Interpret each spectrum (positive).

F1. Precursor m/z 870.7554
strong (>30%): 547.4730 [C35H63O4+] 870.7561 [C55H100NO6+ precursor]
medium (5-30%): 549.4891 571.4736 [C37H63O4+] 573.4888 [C37H65O4+] 575.5040 [C37H67O4+] 599.5046 [C39H67O4+] 601.5197 [C39H69O4+] 603.5357 [C39H71O4+] 627.5359 [C41H71O4+] 853.7310
weak (<5%): 311.2583 [C19H35O3+] 339.2896 [C21H39O3+] 625.5195 [C41H69O4+]
Annotation: Composition C55H100NO6+; not identified further. Likely class: Glycerolipids. RT 604 s.

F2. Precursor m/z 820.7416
strong (>30%): 521.4550 [C33H61O4+] 549.4869 [C35H65O4+] 575.5031 [C37H67O4+] 603.5344 [C39H71O4+] 820.7375 [C51H98NO6+ precursor]
medium (5-30%): 547.4716 [C35H63O4+] 577.5179 [C37H69O4+] 803.7119 [C51H95O6+ (loss of NH3)]
Annotation: Lipid: TG 48:2 (C51H94O6, [M+NH4]+). Only the total of carbons and double bonds is known. RT 607 s.

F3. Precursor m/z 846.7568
strong (>30%): 547.4714 [C35H63O4+] 549.4893 [C35H65O4+] 575.5031 [C37H67O4+] 603.5348 [C39H71O4+] 846.7552 [C53H100NO6+ precursor]
medium (5-30%): 339.2894 [C21H39O3+] 521.4569 [C33H61O4+] 573.4880 [C37H65O4+] 601.5197 [C39H69O4+] 829.7302 [C53H97O6+ (loss of NH3)]
weak (<5%): 265.2521 [C18H33O+]
Annotation: Level 3: TG 50:3 | C53H96O6 | [M+NH4]+. RT 610 s.

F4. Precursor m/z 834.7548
strong (>30%): 535.4728 [C34H63O4+] 563.5046 [C36H67O4+] 575.5042 [C37H67O4+] 834.7552 [C52H100NO6+ precursor]
medium (5-30%): 549.4883 [C35H65O4+] 561.4885 [C36H65O4+] 577.5197 [C37H69O4+] 589.5197 [C38H69O4+] 603.5356 [C39H71O4+]
weak (<5%): 547.4738 [C35H63O4+] 817.7297 [C52H97O6+ (loss of NH3)]
Annotation: Lipid: TG 49:2 (C52H96O6, [M+NH4]+). Only the total of carbons and double bonds is known. RT 614 s.

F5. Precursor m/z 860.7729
strong (>30%): 561.4886 [C36H65O4+] 575.5042 [C37H67O4+] 589.5199 [C38H69O4+] 603.5355 [C39H71O4+] 860.7712 [C54H102NO6+ precursor]
medium (5-30%): 563.5046 [C36H67O4+] 601.5198 [C39H69O4+] 843.7455 [C54H99O6+ (loss of NH3)]
Annotation: [M+NH4]+ of TG 51:3, C54H98O6 (rule-based lipid annotation). RT 616 s.

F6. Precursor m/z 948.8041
strong (>30%): 603.5332 [C39H71O4+] 649.5177 [C43H69O4+] 931.7752 [C61H103O6+ (loss of NH3)] 948.8011 [C61H106NO6+ precursor]
medium (5-30%): 265.2525 [C18H33O+] 293.2260 [C22H29+] 311.2367 [C22H31O+] 339.2892 [C21H39O3+]
weak (<5%): 601.5184 [C39H69O4+] 945.7391
Annotation: triacylglycerol; TG 58:8; C61H102O6; [M+NH4]+. RT 617 s.

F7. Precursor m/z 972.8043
strong (>30%): 972.8021 [C63H106NO6+ precursor]
medium (5-30%): 627.5349 649.5185 [C43H69O4+]
weak (<5%): 271.2420 [C20H31+] 289.2512 [C20H33O+] 293.2254 [C22H29+] 311.2361 [C22H31O+] 339.2887 [C21H39O3+] 603.5356 625.5182 [C41H69O4+] 651.5338 [C43H71O4+] 673.5181 [C45H69O4+] 955.7769 [C63H103O6+ (loss of NH3)]
Annotation: Composition C63H106NO6+; not identified further. Likely class: Glycerolipids. RT 618 s.

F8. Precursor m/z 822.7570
strong (>30%): 523.4710 [C33H63O4+] 549.4869 [C35H65O4+] 577.5181 [C37H69O4+] 822.7529 [C51H100NO6+ precursor]
medium (5-30%): 551.5029 [C35H67O4+]
Annotation: Lipid: TG 48:1 (C51H96O6, [M+NH4]+). Sum composition; the individual chains are not resolved. RT 619 s.

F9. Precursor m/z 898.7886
strong (>30%): 575.5032 [C37H67O4+] 599.5034 [C39H67O4+] 601.5190 [C39H69O4+] 603.5347 [C39H71O4+] 627.5352 [C41H71O4+] 881.7615 [C57H101O6+ (loss of NH3)] 898.7870 [C57H104NO6+ precursor]
medium (5-30%): 271.2415 [C20H31+] 289.2524 [C20H33O+] 311.2581 [C19H35O3+] 339.2895 [C21H39O3+] 577.5191 [C37H69O4+] 629.5515 [C41H73O4+] 863.7515 [C57H99O5+ (loss of H2O + NH3)]
Annotation: [M+NH4]+ of TG 54:5, C57H100O6 (rule-based lipid annotation). Sum composition; the individual chains are not resolved. RT 619 s.

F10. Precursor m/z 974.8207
strong (>30%): 974.8176 [C63H108NO6+ precursor]
medium (5-30%): 629.5505 649.5190 [C43H69O4+] 651.5361 [C43H71O4+] 653.5511 675.5348 [C45H71O4+] 953.7581 957.7918 [C63H105O6+ (loss of NH3)]
weak (<5%): 311.2366 [C22H31O+] 339.2888 [C21H39O3+] 601.5164 [C39H69O4+] 625.5189 [C41H69O4+] 627.5333 [C41H71O4+] 677.5515 [C45H73O4+]
Annotation: Composition C63H108NO6+; not identified further. RT 620 s.

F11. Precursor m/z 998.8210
strong (>30%): 998.8193 [C65H108NO6+ precursor]
medium (5-30%): 649.5200 651.5373 653.5507 675.5381 [C41H73NO6+•]
weak (<5%): 313.2538 339.2867 [C21H39O3+] 365.3054 [C23H41O3+] 601.5249 629.5487 [C41H73O4+] 673.5250 [C41H71NO6+•] 699.5283 [C47H71O4+] 938.7156 981.7943
Annotation: Precursor ion composition C65H108NO6+; no structure assigned. RT 620 s.

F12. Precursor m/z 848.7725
strong (>30%): 549.4857 [C35H65O4+] 575.5017 [C37H67O4+] 577.5170 [C37H69O4+] 603.5319 [C39H71O4+] 848.7684 [C53H102NO6+ precursor]
medium (5-30%): 265.2517 [C18H33O+] 550.0891 831.7435 [C53H99O6+ (loss of NH3)]
Annotation: Level 3: TG 50:2 | C53H98O6 | [M+NH4]+. RT 622 s.

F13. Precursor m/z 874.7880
strong (>30%): 575.5010 [C37H67O4+] 603.5320 [C39H71O4+] 874.7847 [C55H104NO6+ precursor]
medium (5-30%): 265.2517 [C18H33O+] 339.2890 [C21H39O3+] 575.9403 576.1185 576.4911 577.0649 857.7588 [C55H101O6+ (loss of NH3)]
weak (<5%): 576.7117 604.1661 871.9677
Annotation: triacylglycerol; TG 52:3; C55H100O6; [M+NH4]+. RT 622 s.

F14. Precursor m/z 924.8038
strong (>30%): 601.5190 [C39H69O4+] 603.5328 [C39H71O4+] 625.5175 [C41H69O4+] 907.7747 [C59H103O6+ (loss of NH3)] 924.8001 [C59H106NO6+ precursor]
medium (5-30%): 203.1785 [C15H23+] 265.2519 [C18H33O+] 269.2258 [C20H29+] 287.2367 [C20H31O+] 339.2892 [C21H39O3+] 627.5341 [C41H71O4+] 889.7643 [C59H101O5+ (loss of H2O + NH3)]
weak (<5%): 921.8207
Annotation: [M+NH4]+ of TG 56:6, C59H102O6 (rule-based lipid annotation). RT 622 s.

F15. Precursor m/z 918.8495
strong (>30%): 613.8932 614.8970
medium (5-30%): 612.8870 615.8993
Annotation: Unknown. RT 625 s.

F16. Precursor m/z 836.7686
strong (>30%): 563.5030 [C36H67O4+] 836.7698 [C52H102NO6+ precursor]
medium (5-30%): 537.4876 [C34H65O4+] 549.4872 [C35H65O4+] 551.5028 [C35H67O4+] 565.5190 [C36H69O4+] 577.5204 [C37H69O4+] 591.5339 [C38H71O4+]
weak (<5%): 535.4717 [C34H63O4+]
Annotation: Lipid: TG 49:1 (C52H98O6, [M+NH4]+). RT 629 s.

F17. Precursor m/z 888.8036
strong (>30%): 589.5192 [C38H69O4+] 603.5352 [C39H71O4+] 888.8010 [C56H106NO6+ precursor]
medium (5-30%): 563.5038 [C36H67O4+] 575.5047 [C37H67O4+] 591.5332 [C38H71O4+] 601.5193 [C39H69O4+] 617.5511 [C40H73O4+] 629.5512 [C41H73O4+] 871.7762 [C56H103O6+ (loss of NH3)]
Annotation: Lipid: TG 53:3 (C56H102O6, [M+NH4]+). RT 630 s.

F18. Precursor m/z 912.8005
strong (>30%): 912.8038 [C58H106NO6+ precursor]
medium (5-30%): 589.5190 [C38H69O4+] 603.5352 [C39H71O4+] 613.5193 [C40H69O4+]
weak (<5%): 339.2888 [C21H39O3+] 563.5062 577.5207 591.5345 [C38H71O4+] 625.5197 [C41H69O4+] 627.5334 [C41H71O4+] 629.5461 [C41H73O4+] 630.5474 [C40H72NO4+] 894.7923 [C58H104NO5+ (loss of H2O)] 895.7794
Annotation: Composition C58H106NO6+; not identified further. RT 630 s.

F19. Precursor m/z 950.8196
strong (>30%): 603.5356 627.5356 [C41H71O4+] 651.5352 [C43H71O4+] 950.8175 [C61H108NO6+ precursor]
medium (5-30%): 339.2896 [C21H39O3+] 605.5505 933.7928 [C61H105O6+ (loss of NH3)]
weak (<5%): 271.2419 [C20H31+] 289.2530 [C20H33O+] 313.2523 [C22H33O+] 629.5508 649.5195 [C43H69O4+] 915.7828 [C61H103O5+ (loss of H2O + NH3)]
Annotation: Composition C61H108NO6+; not identified further. Likely class: Glycerolipids. RT 630 s.

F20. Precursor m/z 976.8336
strong (>30%): 976.8336 [C63H110NO6+ precursor]
medium (5-30%): 339.2896 [C21H39O3+] 603.5349 627.5359 629.5510 631.5665 649.5191 [C43H69O4+] 653.5496 [C43H73O4+] 655.5668 677.5507 [C45H73O4+] 959.8074 [C63H107O6+ (loss of NH3)]
weak (<5%): 601.5192 625.5185 [C41H69O4+] 651.5361 [C43H71O4+]
Annotation: Composition C63H110NO6+; not identified further. Likely class: Glycerolipids. RT 630 s.

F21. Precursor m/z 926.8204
strong (>30%): 603.5326 [C39H71O4+] 627.5325 [C41H71O4+] 909.7900 [C59H105O6+ (loss of NH3)] 926.8159 [C59H108NO6+ precursor]
medium (5-30%): 205.1944 [C15H25+] 265.2521 [C18H33O+] 271.2414 [C20H31+] 289.2520 [C20H33O+] 339.2883 [C21H39O3+] 601.5194 [C39H69O4+] 629.5485 [C41H73O4+] 891.7799 [C59H103O5+ (loss of H2O + NH3)]
weak (<5%): 575.5031 [C37H67O4+] 923.8325
Annotation: Lipid: TG 56:5 (C59H104O6, [M+NH4]+). RT 632 s.

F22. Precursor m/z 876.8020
strong (>30%): 577.5195 [C37H69O4+] 603.5350 [C39H71O4+] 876.8043 [C55H106NO6+ precursor]
medium (5-30%): 265.2529 [C18H33O+] 578.1392 859.7789
weak (<5%): 575.5045 [C37H67O4+] 605.5482 [C39H73O4+]
Annotation: [M+NH4]+ of TG 52:2, C55H102O6 (rule-based lipid annotation). RT 635 s.

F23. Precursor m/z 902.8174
strong (>30%): 603.5345 [C39H71O4+] 885.7930 [C57H105O6+ (loss of NH3)] 902.8189 [C57H108NO6+ precursor]
medium (5-30%): 265.2523 [C18H33O+] 339.2900 [C21H39O3+] 601.5981 603.9834 604.3320 604.5654 [C39H74NO3+] 604.7740 605.1419 605.3346 605.5132 [C38H69O5+]
weak (<5%): 899.9149
Annotation: Level 3: TG 54:3 | C57H104O6 | [M+NH4]+. RT 635 s.

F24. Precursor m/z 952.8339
strong (>30%): 629.5515 [C41H73O4+] 952.8349 [C61H110NO6+ precursor]
medium (5-30%): 603.5359 627.5360 [C41H71O4+] 631.5668 653.5519 [C43H73O4+] 935.8092 [C61H107O6+ (loss of NH3)]
weak (<5%): 271.2415 [C20H31+] 289.2525 [C20H33O+] 339.2890 [C21H39O3+] 601.5198 [C39H69O4+] 605.5502 [C39H73O4+] 679.5654 [C45H75O4+] 917.7984 [C61H105O5+ (loss of H2O + NH3)]
Annotation: Composition C61H110NO6+; not identified further. RT 638 s.

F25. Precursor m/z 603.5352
strong (>30%): 603.5336 [C39H71O4+ precursor]
medium (5-30%): 121.1009 [C9H13+] 135.1164 [C10H15+] 149.1318 [C11H17+] 247.2418 [C18H31+] 265.2520 [C18H33O+] 601.5963
weak (<5%): 81.0710 83.0864 95.0860 [C7H11+] 97.1014 [C7H13+] 109.1014 [C8H13+] 123.1165 [C9H15+] 339.2892 [C21H39O3+]
Annotation: Ion C39H71O4+, likely [M+H-H2O]+ of C39H72O5; structure open. RT 639 s.

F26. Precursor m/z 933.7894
strong (>30%): 933.7897 [C59H106NaO6+ precursor]
medium (5-30%): 651.5330
weak (<5%): 603.5344 [C39H71O4+] 625.5172 629.5508 [C41H73O4+] 930.7803
Annotation: Ion formula probably C59H106NaO6+. RT 640 s.

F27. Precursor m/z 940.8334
strong (>30%): 940.8345 [C60H110NO6+ precursor]
medium (5-30%): 603.5344 [C39H71O4+] 617.5496 [C40H73O4+] 641.5504 [C42H73O4+] 923.8041 [C60H107O6+ (loss of NH3)] 933.7880
weak (<5%): 339.2891 [C21H39O3+] 577.5201 625.5161 [C41H69O4+] 627.5344 [C41H71O4+] 629.5500 [C41H73O4+] 631.5654 [C41H75O4+] 651.5326 655.5637 [C43H75O4+]
Annotation: triacylglycerol; TG 57:5; C60H106O6; [M+NH4]+. RT 640 s.

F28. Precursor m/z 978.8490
strong (>30%): 655.5666 [C43H75O4+] 978.8492 [C63H112NO6+ precursor]
medium (5-30%): 603.5347 [C39H71O4+] 627.5347 [C41H71O4+] 631.5655 [C41H75O4+] 679.5661 [C45H75O4+] 961.8223 [C63H109O6+ (loss of NH3)]
weak (<5%): 289.2522 [C20H33O+] 339.2889 [C21H39O3+] 605.5488 [C39H73O4+] 629.5504 [C41H73O4+] 651.5349 [C43H71O4+] 657.5806 [C43H77O4+] 943.8128 [C63H107O5+ (loss of H2O + NH3)]
Annotation: Lipid: TG 60:7 (C63H108O6, [M+NH4]+). Sum composition; the individual chains are not resolved. RT 640 s.

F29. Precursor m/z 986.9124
strong (>30%): 986.9093 [C63H120NO6+ precursor]
medium (5-30%): 88.1127 102.1283 603.5323 [C39H71O4+] 604.5386 [C39H72O4+•] 630.5507 655.5685 656.5711 [C43H76O4+•] 680.5624
weak (<5%): 339.2877 [C21H39O3+] 627.5361 629.5549 632.5717 [C41H76O4+•] 679.5619
Annotation: Composition C63H120NO6+; not identified further. RT 641 s.

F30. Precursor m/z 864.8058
strong (>30%): 565.5191 [C36H69O4+] 577.5196 [C37H69O4+] 591.5353 [C38H71O4+] 864.8032 [C54H106NO6+ precursor]
medium (5-30%): 563.5032 [C36H67O4+] 605.5506 [C39H73O4+]
weak (<5%): 551.5059 579.5352 [C37H71O4+] 593.5490 [C38H73O4+]
Annotation: [M+NH4]+ of TG 51:1, C54H102O6 (rule-based lipid annotation). RT 642 s.

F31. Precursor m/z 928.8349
strong (>30%): 603.5340 [C39H71O4+] 629.5499 [C41H73O4+] 911.8079 [C59H107O6+ (loss of NH3)] 928.8336 [C59H110NO6+ precursor]
medium (5-30%): 265.2525 [C18H33O+] 291.2683 [C20H35O+] 339.2899 [C21H39O3+] 577.5195 [C37H69O4+] 601.5203 [C39H69O4+] 605.5472 [C39H73O4+] 631.5659 [C41H75O4+] 655.5668 [C43H75O4+] 893.7972 [C59H105O5+ (loss of H2O + NH3)]
weak (<5%): 627.5336 [C41H71O4+]
Annotation: [M+NH4]+ of TG 56:4, C59H106O6 (rule-based lipid annotation). RT 642 s.

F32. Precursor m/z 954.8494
strong (>30%): 603.5334 [C39H71O4+] 629.5503 [C41H73O4+] 655.5649 [C43H75O4+] 937.8221 [C61H109O6+ (loss of NH3)] 954.8483 [C61H112NO6+ precursor]
medium (5-30%): 265.2527 [C18H33O+] 299.2734 [C22H35+] 317.2840 [C22H37O+] 339.2898 [C21H39O3+] 601.5198 [C39H69O4+] 631.5657 [C41H75O4+] 657.5859 919.8118 [C61H107O5+ (loss of H2O + NH3)] 951.7734
Annotation: triacylglycerol; TG 58:5; C61H108O6; [M+NH4]+. Sum composition; the individual chains are not resolved. RT 642 s.

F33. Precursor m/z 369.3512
strong (>30%): 369.3514 [C27H45+ precursor]
medium (5-30%): 135.1162 [C10H15+] 147.1163 [C11H15+] 161.1318 [C12H17+] 175.1471 [C13H19+]
weak (<5%): 95.0855 [C7H11+] 109.1011 [C8H13+] 119.0851 [C9H11+] 133.1002 [C10H13+] 149.1319 [C11H17+] 215.1788 [C16H23+] 243.2097 [C18H27+] 259.2407 [C19H31+] 287.2727 [C21H35+ (loss of C6H10)]
Annotation: Composition C27H45+; not identified further. Likely class: Steroids and steroid derivatives. RT 644 s.

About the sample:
Source: Homo sapiens
Method: QTOF positive mode
Medium: delipidated serum DMEM
Treatment: oleic acid
Dose: 200 uM
Genotype: non-target control
Material: cells
Time: 24 h
Strain: Huh7 Lok cell line
Title: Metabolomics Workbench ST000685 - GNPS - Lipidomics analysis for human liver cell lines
